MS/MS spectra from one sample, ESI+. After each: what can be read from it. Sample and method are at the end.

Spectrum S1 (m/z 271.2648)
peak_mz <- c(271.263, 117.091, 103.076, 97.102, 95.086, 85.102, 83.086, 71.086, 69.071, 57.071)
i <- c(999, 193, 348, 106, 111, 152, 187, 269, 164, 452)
annotation <- c("precursor", "C6H13O2+", "C5H11O2+", "C7H13+", "C7H11+", "C6H13+", "C6H11+", "C5H11+", "C5H9+", "C4H9+")
Ion C17H35O2+, likely [M+H]+ of C17H34O2; structure open. Class: Fatty Acyls. tR 2558 s.
Chance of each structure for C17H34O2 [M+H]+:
38% Methyl hexadecanoate, CCCCCCCCCCCCCCCC(=O)OC
62% not listed

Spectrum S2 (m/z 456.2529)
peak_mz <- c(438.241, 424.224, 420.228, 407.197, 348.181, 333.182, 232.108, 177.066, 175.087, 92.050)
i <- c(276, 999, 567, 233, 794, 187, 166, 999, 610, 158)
annotation <- c("C25H32N3O4+ (loss of H2O)", "C24H30N3O4+ (loss of CH4O)", "C25H30N3O3+ (loss of 2 H2O)", "C24H27N2O4+ (loss of CH7NO)", "C19H26NO5+", "C18H25N2O4+", "C12H14N3O2+", "C9H9N2O2+", "C10H11N2O+", "C6H6N+")
Ion formula C25H34N3O5+; adduct and structure open. tR 2560 s.

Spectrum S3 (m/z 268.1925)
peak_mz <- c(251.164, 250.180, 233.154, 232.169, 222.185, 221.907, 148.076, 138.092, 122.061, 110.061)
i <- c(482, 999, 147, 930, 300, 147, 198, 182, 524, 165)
annotation <- c("C15H23O3+ (loss of NH3)", "C15H24NO2+ (loss of H2O)", "C15H21O2+ (loss of H2O + NH3)", "C15H22NO+ (loss of 2 H2O)", "C14H24NO+ (loss of CH2O2)", NA, NA, "C8H12NO+", "C7H8NO+", "C6H8NO+")
Ion formula C15H26NO3+; adduct and structure open. tR 2559 s.

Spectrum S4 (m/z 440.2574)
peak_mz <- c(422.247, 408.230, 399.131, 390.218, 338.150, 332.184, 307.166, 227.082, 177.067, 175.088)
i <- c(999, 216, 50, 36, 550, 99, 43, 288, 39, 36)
annotation <- c("C25H32N3O3+ (loss of H2O)", "C24H30N3O3+ (loss of CH4O)", NA, NA, "C19H20N3O3+", NA, "C16H23N2O4+", "C13H11N2O2+", NA, NA)
Ion formula C25H34N3O4+; adduct and structure open. tR 2559 s.

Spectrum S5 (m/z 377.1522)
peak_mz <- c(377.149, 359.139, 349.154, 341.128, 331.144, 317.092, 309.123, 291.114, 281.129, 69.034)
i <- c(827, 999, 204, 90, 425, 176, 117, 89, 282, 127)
annotation <- c("precursor", "C22H19N2O3+ (loss of H2O)", "C21H21N2O3+ (loss of CO)", "C22H17N2O2+ (loss of 2 H2O)", "C21H19N2O2+ (loss of CH2O2)", "C19H13N2O3+ (loss of C3H8O)", "C18H17N2O3+ (loss of C4H4O)", "C18H15N2O2+ (loss of C4H6O2)", "C17H17N2O2+ (loss of C5H4O2)", "C4H5O+")
Ion C22H21N2O4+, likely [M+H]+ of C22H20N2O4; structure open. tR 2558 s.

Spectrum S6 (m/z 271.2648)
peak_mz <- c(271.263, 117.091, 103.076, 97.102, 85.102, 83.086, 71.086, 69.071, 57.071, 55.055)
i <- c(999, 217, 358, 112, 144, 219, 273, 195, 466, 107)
annotation <- c("precursor", "C6H13O2+", "C5H11O2+", "C7H13+", "C6H13+", "C6H11+", "C5H11+", "C5H9+", "C4H9+", "C4H7+")
Ion C17H35O2+, likely [M+H]+ of C17H34O2; structure open. Class: Fatty Acyls. tR 2560 s.
Chance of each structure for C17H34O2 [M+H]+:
38% Methyl hexadecanoate, CCCCCCCCCCCCCCCC(=O)OC
62% not listed

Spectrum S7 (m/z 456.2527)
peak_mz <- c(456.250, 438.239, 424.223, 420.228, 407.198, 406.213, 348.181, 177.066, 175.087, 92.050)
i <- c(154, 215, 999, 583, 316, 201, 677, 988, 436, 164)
annotation <- c("precursor", "C25H32N3O4+ (loss of H2O)", "C24H30N3O4+ (loss of CH4O)", "C25H30N3O3+ (loss of 2 H2O)", "C24H27N2O4+ (loss of CH7NO)", "C24H28N3O3+ (loss of CH6O2)", "C19H26NO5+", "C9H9N2O2+", "C10H11N2O+", "C6H6N+")
Ion formula C25H34N3O5+; adduct and structure open. tR 2559 s.

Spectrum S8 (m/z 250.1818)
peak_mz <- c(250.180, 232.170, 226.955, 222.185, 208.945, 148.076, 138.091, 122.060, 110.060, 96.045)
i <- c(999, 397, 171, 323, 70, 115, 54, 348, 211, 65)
annotation <- c("precursor", "C15H22NO+ (loss of H2O)", NA, "C14H24NO+ (loss of CO)", NA, "C9H10NO+", "C8H12NO+", "C7H8NO+", "C6H8NO+", "C5H6NO+")
Ion formula C15H24NO2+; adduct and structure open. tR 2559 s.

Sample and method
Species: Streptomyces coelicolor
Mass spectrometer: Diones UltiMate 3000
Preparation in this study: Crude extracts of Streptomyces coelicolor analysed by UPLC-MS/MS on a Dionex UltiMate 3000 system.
Study: Streptomyces data August 2019
Tags: Streptomyces
